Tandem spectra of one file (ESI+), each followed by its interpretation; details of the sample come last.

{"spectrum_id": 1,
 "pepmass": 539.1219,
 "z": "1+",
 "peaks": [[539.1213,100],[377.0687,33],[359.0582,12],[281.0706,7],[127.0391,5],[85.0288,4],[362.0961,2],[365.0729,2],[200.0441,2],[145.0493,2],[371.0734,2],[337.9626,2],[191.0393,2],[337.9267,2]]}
C18H28NaO17+; most likely C18H28O17 as [M+Na]+. No structure assigned. This ion alone may not settle the call. Elutes at 115 s.
Peak assignments: 85.0288 = C4H5O2+; 127.0391 = C6H7O3+; 145.0493 = C6H9O4+; 359.0582 = C12H16NaO11+; 365.0729 = C13H17O12+; 377.0687 = C12H18NaO12+; 539.1213 = C18H28NaO17+ (precursor)

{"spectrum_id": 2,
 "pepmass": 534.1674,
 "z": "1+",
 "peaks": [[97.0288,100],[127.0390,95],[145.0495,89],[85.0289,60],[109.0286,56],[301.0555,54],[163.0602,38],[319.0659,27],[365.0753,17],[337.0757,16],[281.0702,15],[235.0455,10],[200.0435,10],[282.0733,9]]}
C18H32NO17+; most likely C18H28O17 as [M+NH4]+. No structure assigned. Elutes at 115 s.
Peak assignments: 85.0289 = C4H5O2+; 97.0288 = C5H5O2+; 109.0286 = C6H5O2+; 127.0390 = C6H7O3+; 145.0495 = C6H9O4+; 163.0602 = C6H11O5+; 235.0455 = C8H11O8+
Structure candidates for C18H28O17 [M+NH4]+, most likely first: O=C(O)CC(O)(CC(=O)OCC1OC(OC2(CO)OC(CO)C(O)C2O)C(O)C(O)C1O)C(=O)O, p=13%; O=C(O)CC(O)(CC(=O)OC1C(O)C(CO)OC1(CO)OC1OC(CO)C(O)C(O)C1O)C(=O)O, p=6%; O=C(O)CC(O)(CC(=O)OC1C(OC2C(CO)OC(O)C(O)C2O)OC(CO)C(O)C1O)C(=O)O, p=5%; O=C(O)CC(O)(CC(=O)OCC1(OC2OC(CO)C(O)C(O)C2O)OC(CO)C(O)C1O)C(=O)O, p=5%; O=C(O)CC(O)(CC(=O)OC1C(O)C(CO)OC(OC2OC(CO)C(O)C(O)C2O)C1O)C(=O)O, p=5%; other, p=66%

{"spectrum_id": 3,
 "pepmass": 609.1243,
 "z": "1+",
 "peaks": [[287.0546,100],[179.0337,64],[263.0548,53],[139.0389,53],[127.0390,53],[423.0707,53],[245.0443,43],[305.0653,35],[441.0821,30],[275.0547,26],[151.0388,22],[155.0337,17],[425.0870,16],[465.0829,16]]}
The ion is C30H25O14+. Class: Flavonoids. Elutes at 117 s.
Peak assignments: 127.0390 = C6H7O3+; 139.0389 = C7H7O3+; 151.0388 = C8H7O3+; 155.0337 = C7H7O4+; 179.0337 = C9H7O4+; 245.0443 = C13H9O5+; 263.0548 = C13H11O6+; 275.0547 = C14H11O6+; 287.0546 = C15H11O6+; 305.0653 = C15H13O7+; 423.0707 = C22H15O9+; 425.0870 = C22H17O9+; 441.0821 = C22H17O10+; 465.0829 = C24H17O10+

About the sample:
Sample origin: Podocarpus macrophyllus
MS platform: Orbitrap Fusion
Setting: botanical garden, adult live plants
Material: leaf
Dataset: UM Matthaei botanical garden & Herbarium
Tags: Plant peptides
MassIVE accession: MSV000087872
